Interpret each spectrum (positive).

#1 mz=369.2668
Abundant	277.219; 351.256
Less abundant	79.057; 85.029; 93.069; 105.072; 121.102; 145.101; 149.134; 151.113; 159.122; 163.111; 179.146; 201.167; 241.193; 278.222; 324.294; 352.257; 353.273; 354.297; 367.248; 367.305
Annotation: Ion formula probably C21H37O5+. (p = 0.61). Retention 7.3 min.
Fragment ions: 351.256 = C21H35O4+ loss of H2O; 277.219 = C18H29O2+ loss of C3H8O3; 201.167 = C15H21+ loss of C6H16O5; 179.146 = C12H19O+ loss of C9H18O4; 151.113 = C10H15O+; 149.134 = C11H17+; 145.101 = C11H13+; 121.102 = C9H13+; 105.072 = C8H9+; 93.069 = C7H9+; 85.029 = C4H5O2+

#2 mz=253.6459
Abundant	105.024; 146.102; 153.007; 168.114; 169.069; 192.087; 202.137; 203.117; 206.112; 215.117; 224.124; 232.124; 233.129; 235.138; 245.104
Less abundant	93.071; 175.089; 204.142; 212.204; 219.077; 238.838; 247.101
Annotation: Not annotated. Retention 6.4 min.

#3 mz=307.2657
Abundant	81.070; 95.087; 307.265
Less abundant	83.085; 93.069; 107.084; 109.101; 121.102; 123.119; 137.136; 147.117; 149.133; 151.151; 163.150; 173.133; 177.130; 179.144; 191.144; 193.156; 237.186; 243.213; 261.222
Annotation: Composition C20H35O2+; not identified further. Likely class: Fatty Acyls. (p = 1.00). Retention 6.7 min.
Fragment ions: 307.265 = C20H35O2+ precursor; 261.222 = C18H29O+ loss of C2H6O; 243.213 = C18H27+ loss of C2H8O2; 237.186 = C15H25O2+ loss of C5H10; 191.144 = C13H19O+ loss of C7H16O; 179.144 = C12H19O+ loss of C8H16O; 177.130 = C12H17O+ loss of C8H18O; 163.150 = C12H19+ loss of C8H16O2; 149.133 = C11H17+ loss of C9H18O2; 147.117 = C11H15+ loss of C9H20O2; 123.119 = C9H15+ loss of C11H20O2; 121.102 = C9H13+ loss of C11H22O2; 109.101 = C8H13+ loss of C12H22O2; 95.087 = C7H11+; 93.069 = C7H9+; 83.085 = C6H11+; 81.070 = C6H9+

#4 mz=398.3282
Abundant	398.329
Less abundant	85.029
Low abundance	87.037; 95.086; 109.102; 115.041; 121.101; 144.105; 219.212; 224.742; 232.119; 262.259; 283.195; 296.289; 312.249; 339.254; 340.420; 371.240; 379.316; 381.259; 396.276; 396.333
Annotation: [M+H]+ of CAR 16:1, C23H43NO4 (rule-based lipid annotation). Retention 7.4 min.
Fragment ions: 398.329 = C23H44NO4+ precursor; 339.254 = C20H35O4+ loss of C3H9N; 283.195 = C16H27O4+ loss of C7H17N; 219.212 = C16H27+ loss of C7H17NO4; 115.041 = C5H7O3+; 109.102 = C8H13+; 95.086 = C7H11+; 85.029 = C4H5O2+

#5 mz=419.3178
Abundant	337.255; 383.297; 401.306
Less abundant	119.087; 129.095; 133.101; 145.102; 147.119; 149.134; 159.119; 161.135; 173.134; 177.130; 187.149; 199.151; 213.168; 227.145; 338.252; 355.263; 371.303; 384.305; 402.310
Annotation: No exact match. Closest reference: Muricholic acid, CC(CCC(=O)O)C1CCC2C3C(O)C(O)C4CC(O)CCC4(C)C3CCC12C ([M+H-H2O]+ 391.2843), shifted by +28.0313 (+C2H4). 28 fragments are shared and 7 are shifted. That gives C26H43O4+. The link is tentative. Retention 6.6 min.
Fragment ions: 401.306 = C26H41O3+ loss of H2O; 383.297 = C26H39O2+ loss of 2 H2O; 355.263 = C24H35O2+ loss of C2H8O2; 337.255 = C24H33O+ loss of C2H10O3; 227.145 = C16H19O+ loss of C10H24O3; 199.151 = C15H19+; 187.149 = C14H19+; 177.130 = C12H17O+; 173.134 = C13H17+; 161.135 = C12H17+; 159.119 = C12H15+; 149.134 = C11H17+; 145.102 = C11H13+; 133.101 = C10H13+; 119.087 = C9H11+

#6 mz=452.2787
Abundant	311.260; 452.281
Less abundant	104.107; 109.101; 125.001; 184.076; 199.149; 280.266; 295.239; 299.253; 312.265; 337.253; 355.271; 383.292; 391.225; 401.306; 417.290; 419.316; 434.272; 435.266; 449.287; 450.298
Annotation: Composition C21H43NO7P+; not identified further. Likely class: Glycerophospholipids. (p = 0.97). Retention 6.9 min.
Fragment ions: 452.281 = C21H43NO7P+ precursor; 434.272 = C21H41NO6P+ loss of H2O; 391.225 = C19H36O6P+ loss of C2H7NO; 337.253 = C17H38O4P+ loss of C4H5NO3; 311.260 = C19H35O3+ loss of C2H8NO4P; 295.239 = C15H36O3P+ loss of C6H7NO4; 280.266 = C18H34NO+ loss of C3H9O6P; 199.149 = C15H19+; 125.001 = C2H6O4P+; 109.101 = C8H13+; 104.107 = C5H14NO+

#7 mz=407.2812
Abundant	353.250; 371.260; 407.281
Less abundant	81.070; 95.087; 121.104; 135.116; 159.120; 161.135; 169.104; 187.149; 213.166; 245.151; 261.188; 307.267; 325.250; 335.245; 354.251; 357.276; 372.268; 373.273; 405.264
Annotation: Ion C24H39O5+, likely [M+H]+ of C24H38O5; structure open. Likely class: Steroids and steroid derivatives. (p = 0.91). Retention 6.6 min.
Fragment ions: 407.281 = C24H39O5+ precursor; 371.260 = C24H35O3+ loss of 2 H2O; 353.250 = C24H33O2+ loss of 3 H2O; 307.267 = C20H35O2+ loss of C4H4O3; 261.188 = C17H25O2+ loss of C7H14O3; 213.166 = C16H21+ loss of C8H18O5; 187.149 = C14H19+; 135.116 = C10H15+; 121.104 = C9H13+; 95.087 = C7H11+; 81.070 = C6H9+

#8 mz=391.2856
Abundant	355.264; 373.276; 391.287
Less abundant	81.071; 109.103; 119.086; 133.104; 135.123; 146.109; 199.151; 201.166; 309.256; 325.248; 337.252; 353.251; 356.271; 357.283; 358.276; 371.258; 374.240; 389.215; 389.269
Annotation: Composition C24H39O4+; not identified further. Likely class: Steroids and steroid derivatives. (p = 1.00). Retention 6.5 min.
Fragment ions: 391.287 = C24H39O4+ precursor; 373.276 = C24H37O3+ loss of H2O; 355.264 = C24H35O2+ loss of 2 H2O; 201.166 = C15H21+ loss of C9H18O4; 199.151 = C15H19+ loss of C9H20O4; 133.104 = C10H13+; 119.086 = C9H11+; 109.103 = C8H13+; 81.071 = C6H9+

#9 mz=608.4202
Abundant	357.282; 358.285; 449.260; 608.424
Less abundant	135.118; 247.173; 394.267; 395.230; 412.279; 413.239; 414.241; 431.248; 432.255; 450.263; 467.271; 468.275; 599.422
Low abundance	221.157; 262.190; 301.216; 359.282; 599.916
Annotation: Unknown. Retention 6.9 min.

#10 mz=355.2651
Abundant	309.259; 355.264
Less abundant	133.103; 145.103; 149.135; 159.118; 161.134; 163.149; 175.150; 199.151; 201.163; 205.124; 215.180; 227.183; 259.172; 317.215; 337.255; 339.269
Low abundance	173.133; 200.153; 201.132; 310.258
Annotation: Composition C24H35O2+; not identified further. Likely class: Steroids and steroid derivatives. May be an in-source fragment. (p = 1.00). Retention 6.4 min.
Fragment ions: 355.264 = C24H35O2+ precursor; 337.255 = C24H33O+ loss of H2O; 309.259 = C23H33+ loss of CH2O2; 259.172 = C17H23O2+ loss of C7H12; 227.183 = C17H23+ loss of C7H12O2; 215.180 = C16H23+ loss of C8H12O2; 205.124 = C13H17O2+ loss of C11H18; 201.163 = C15H21+ loss of C9H14O2; 199.151 = C15H19+ loss of C9H16O2; 175.150 = C13H19+ loss of C11H16O2; 173.133 = C13H17+ loss of C11H18O2; 163.149 = C12H19+ loss of C12H16O2; 161.134 = C12H17+ loss of C12H18O2; 159.118 = C12H15+ loss of C12H20O2; 149.135 = C11H17+; 145.103 = C11H13+; 133.103 = C10H13+

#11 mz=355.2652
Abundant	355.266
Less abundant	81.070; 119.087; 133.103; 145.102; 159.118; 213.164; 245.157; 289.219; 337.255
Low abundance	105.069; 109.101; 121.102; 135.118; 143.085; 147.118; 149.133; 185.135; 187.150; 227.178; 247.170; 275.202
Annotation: Composition C24H35O2+; not identified further. May be an in-source fragment. (p = 0.98). Retention 6.5 min.
Fragment ions: 355.266 = C24H35O2+ precursor; 337.255 = C24H33O+ loss of H2O; 289.219 = C19H29O2+ loss of C5H6; 275.202 = C18H27O2+ loss of C6H8; 247.170 = C16H23O2+ loss of C8H12; 245.157 = C16H21O2+ loss of C8H14; 213.164 = C16H21+ loss of C8H14O2; 187.150 = C14H19+ loss of C10H16O2; 185.135 = C14H17+ loss of C10H18O2; 159.118 = C12H15+ loss of C12H20O2; 149.133 = C11H17+; 147.118 = C11H15+; 145.102 = C11H13+; 143.085 = C11H11+; 135.118 = C10H15+; 133.103 = C10H13+; 121.102 = C9H13+; 119.087 = C9H11+; 109.101 = C8H13+; 81.070 = C6H9+

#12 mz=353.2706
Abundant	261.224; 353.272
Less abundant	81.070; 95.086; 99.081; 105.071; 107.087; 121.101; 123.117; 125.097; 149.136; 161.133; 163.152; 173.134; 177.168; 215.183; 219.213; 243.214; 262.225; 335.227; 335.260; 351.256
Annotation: Ion C21H37O4+, likely [M+H]+ of C21H36O4; structure open. Likely class: Fatty Acyls. (p = 0.95). Retention 7.0 min.
Fragment ions: 353.272 = C21H37O4+ precursor; 335.260 = C21H35O3+ loss of H2O; 261.224 = C18H29O+ loss of C3H8O3; 243.214 = C18H27+ loss of C3H10O4; 219.213 = C16H27+ loss of C5H10O4; 173.134 = C13H17+ loss of C8H20O4; 161.133 = C12H17+ loss of C9H20O4; 125.097 = C8H13O+; 123.117 = C9H15+; 121.101 = C9H13+; 107.087 = C8H11+; 105.071 = C8H9+; 99.081 = C6H11O+; 95.086 = C7H11+; 81.070 = C6H9+

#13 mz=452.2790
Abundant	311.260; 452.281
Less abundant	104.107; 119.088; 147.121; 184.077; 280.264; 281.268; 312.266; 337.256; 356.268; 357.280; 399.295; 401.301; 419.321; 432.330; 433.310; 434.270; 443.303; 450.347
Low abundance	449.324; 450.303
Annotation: Composition C21H43NO7P+; not identified further. Likely class: Glycerophospholipids. (p = 0.97). Retention 7.0 min.
Fragment ions: 452.281 = C21H43NO7P+ precursor; 434.270 = C21H41NO6P+ loss of H2O; 311.260 = C19H35O3+ loss of C2H8NO4P; 280.264 = C18H34NO+ loss of C3H9O6P; 184.077 = C12H10NO+; 104.107 = C5H14NO+

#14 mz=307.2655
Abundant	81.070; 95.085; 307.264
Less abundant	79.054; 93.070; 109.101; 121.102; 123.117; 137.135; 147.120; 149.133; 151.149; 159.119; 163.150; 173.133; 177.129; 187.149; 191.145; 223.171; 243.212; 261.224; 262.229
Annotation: Composition C20H35O2+; not identified further. Likely class: Fatty Acyls. (p = 1.00). Retention 6.7 min.
Fragment ions: 307.264 = C20H35O2+ precursor; 261.224 = C18H29O+ loss of C2H6O; 243.212 = C18H27+ loss of C2H8O2; 223.171 = C14H23O2+ loss of C6H12; 191.145 = C13H19O+ loss of C7H16O; 177.129 = C12H17O+ loss of C8H18O; 163.150 = C12H19+ loss of C8H16O2; 159.119 = C12H15+ loss of C8H20O2; 151.149 = C11H19+ loss of C9H16O2; 149.133 = C11H17+ loss of C9H18O2; 123.117 = C9H15+ loss of C11H20O2; 121.102 = C9H13+ loss of C11H22O2; 109.101 = C8H13+ loss of C12H22O2; 95.085 = C7H11+; 93.070 = C7H9+; 81.070 = C6H9+; 79.054 = C6H7+

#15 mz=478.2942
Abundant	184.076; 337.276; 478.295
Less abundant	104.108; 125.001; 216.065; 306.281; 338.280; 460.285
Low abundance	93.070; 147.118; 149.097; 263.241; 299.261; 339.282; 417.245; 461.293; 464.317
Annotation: Composition C23H45NO7P+; not identified further. Likely class: Glycerophospholipids. (p = 1.00). Retention 7.2 min.
Fragment ions: 478.295 = C23H45NO7P+ precursor; 460.285 = C23H43NO6P+ loss of H2O; 417.245 = C21H38O6P+ loss of C2H7NO; 337.276 = C21H37O3+ loss of C2H8NO4P; 306.281 = C20H36NO+ loss of C3H9O6P; 299.261 = C18H35O3+ loss of C5H10NO4P; 263.241 = C18H31O+; 216.065 = C5H15NO6P+; 147.118 = C11H15+; 125.001 = C2H6O4P+; 104.108 = C5H14NO+; 93.070 = C7H9+

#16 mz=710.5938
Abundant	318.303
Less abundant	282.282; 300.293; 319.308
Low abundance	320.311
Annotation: Unknown. Retention 6.8 min.

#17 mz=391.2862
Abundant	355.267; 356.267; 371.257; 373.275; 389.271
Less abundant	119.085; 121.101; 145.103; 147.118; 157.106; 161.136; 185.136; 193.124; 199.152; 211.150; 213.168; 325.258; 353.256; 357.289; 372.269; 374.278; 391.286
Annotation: Composition C24H39O4+; not identified further. Likely class: Steroids and steroid derivatives. (p = 1.00). Retention 6.5 min.
Fragment ions: 391.286 = C24H39O4+ precursor; 373.275 = C24H37O3+ loss of H2O; 355.267 = C24H35O2+ loss of 2 H2O; 325.258 = C23H33O+ loss of CH6O3; 211.150 = C16H19+ loss of C8H20O4; 193.124 = C12H17O2+ loss of C12H22O2; 147.118 = C11H15+; 145.103 = C11H13+; 121.101 = C9H13+

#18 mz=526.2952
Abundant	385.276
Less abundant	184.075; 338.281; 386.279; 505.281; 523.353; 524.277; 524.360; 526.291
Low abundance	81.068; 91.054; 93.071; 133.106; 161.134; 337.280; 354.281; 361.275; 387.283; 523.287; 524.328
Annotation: Composition C27H45NO7P+; not identified further. Likely class: Glycerophospholipids. (p = 0.99). Retention 7.2 min.
Fragment ions: 526.291 = C27H45NO7P+ precursor; 385.276 = C25H37O3+ loss of C2H8NO4P; 361.275 = C23H37O3+ loss of C4H8NO4P

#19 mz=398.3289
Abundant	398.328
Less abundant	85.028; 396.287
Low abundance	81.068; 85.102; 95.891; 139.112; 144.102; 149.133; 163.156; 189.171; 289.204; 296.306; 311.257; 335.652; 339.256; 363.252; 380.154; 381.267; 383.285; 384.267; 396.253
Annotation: Fragments are those of a acylcarnitine. Mass fits CAR 16:1, C23H43NO4, as [M+H]+. Retention 7.4 min.
Fragment ions: 398.328 = C23H44NO4+ precursor; 339.256 = C20H35O4+ loss of C3H9N; 311.257 = C19H35O3+ loss of C4H9NO; 149.133 = C11H17+; 144.102 = C7H14NO2+; 139.112 = C9H15O+; 85.102 = C6H13+; 85.028 = C4H5O2+

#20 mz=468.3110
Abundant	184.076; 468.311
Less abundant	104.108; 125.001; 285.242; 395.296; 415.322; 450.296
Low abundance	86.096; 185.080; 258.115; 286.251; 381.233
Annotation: Lipid: LPC 14:0 (C22H46NO7P, [M+H]+). Retention 6.7 min.
Fragment ions: 468.311 = C22H47NO7P+ precursor; 395.296 = C20H44O5P+ loss of C2H3NO2; 285.242 = C17H33O3+ loss of C5H14NO4P; 125.001 = C2H6O4P+; 104.108 = C5H14NO+; 86.096 = C5H12N+

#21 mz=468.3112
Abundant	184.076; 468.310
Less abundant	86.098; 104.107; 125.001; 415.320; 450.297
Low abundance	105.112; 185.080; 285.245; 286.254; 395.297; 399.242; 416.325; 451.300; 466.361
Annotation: [M+H]+ of LPC 14:0, C22H46NO7P (rule-based lipid annotation). Branching and the place of the chain on the backbone are not determined. Retention 6.7 min.
Fragment ions: 468.310 = C22H47NO7P+ precursor; 450.297 = C22H45NO6P+ loss of H2O; 285.245 = C17H33O3+ loss of C5H14NO4P; 125.001 = C2H6O4P+; 104.107 = C5H14NO+; 86.098 = C5H12N+

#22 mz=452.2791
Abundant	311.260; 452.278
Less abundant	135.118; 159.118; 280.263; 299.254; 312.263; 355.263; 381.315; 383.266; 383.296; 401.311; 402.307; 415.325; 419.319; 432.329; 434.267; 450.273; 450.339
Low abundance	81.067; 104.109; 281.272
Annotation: Fragments are those of a lysophosphatidylethanolamine. Mass fits LPE 16:1, C21H42NO7P, as [M+H]+. Retention 7.0 min.
Fragment ions: 452.278 = C21H43NO7P+ precursor; 434.267 = C21H41NO6P+ loss of H2O; 355.263 = C17H40O5P+ loss of C4H3NO2; 311.260 = C19H35O3+ loss of C2H8NO4P; 280.263 = C18H34NO+ loss of C3H9O6P; 159.118 = C12H15+; 135.118 = C10H15+

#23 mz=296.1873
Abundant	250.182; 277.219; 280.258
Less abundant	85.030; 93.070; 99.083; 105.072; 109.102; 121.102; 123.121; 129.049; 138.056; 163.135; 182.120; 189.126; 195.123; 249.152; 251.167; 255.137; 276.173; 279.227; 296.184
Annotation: Composition C16H26NO4+; not identified further. (p = 0.95). Retention 6.5 min.
Fragment ions: 251.167 = C15H23O3+ loss of CH3NO; 250.182 = C15H24NO2+ loss of CH2O2; 249.152 = C15H21O3+ loss of CH5NO; 182.120 = C10H16NO2+ loss of C6H10O2; 163.135 = C8H19O3+ loss of C8H7NO; 138.056 = C7H8NO2+ loss of C9H18O2; 121.102 = C9H13+ loss of C7H13NO4; 109.102 = C8H13+ loss of C8H13NO4; 105.072 = C8H9+ loss of C8H17NO4; 93.070 = C7H9+; 85.030 = C4H5O2+

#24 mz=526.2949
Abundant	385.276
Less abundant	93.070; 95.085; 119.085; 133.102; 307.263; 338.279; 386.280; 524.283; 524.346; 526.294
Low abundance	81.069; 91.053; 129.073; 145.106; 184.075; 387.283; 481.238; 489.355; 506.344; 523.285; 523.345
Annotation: lysophosphatidylethanolamine; LPE 22:6; C27H44NO7P; [M+H]+. Retention 7.1 min.
Fragment ions: 526.294 = C27H45NO7P+ precursor; 385.276 = C25H37O3+ loss of C2H8NO4P; 307.263 = C20H35O2+; 133.102 = C10H13+; 119.085 = C9H11+; 95.085 = C7H11+; 93.070 = C7H9+

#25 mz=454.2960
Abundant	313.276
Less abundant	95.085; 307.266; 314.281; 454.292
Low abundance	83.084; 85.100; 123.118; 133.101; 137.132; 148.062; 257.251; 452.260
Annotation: Fragments are those of a lysophosphatidylethanolamine. Mass fits LPE 16:0, C21H44NO7P, as [M+H]+. Retention 7.4 min.
Fragment ions: 454.292 = C21H45NO7P+ precursor; 313.276 = C19H37O3+ loss of C2H8NO4P; 307.266 = C20H35O2+ loss of CH10NO5P; 257.251 = C16H33O2+ loss of C5H12NO5P; 148.062 = C5H10NO4+; 123.118 = C9H15+; 95.085 = C7H11+

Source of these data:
Organism: Mus musculus
Acquired on: maXis
Preparation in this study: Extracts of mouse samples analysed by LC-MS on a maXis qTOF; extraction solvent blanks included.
Sample metadata: genotype: Cd8a knockout; model: MUP-uPA
Dataset: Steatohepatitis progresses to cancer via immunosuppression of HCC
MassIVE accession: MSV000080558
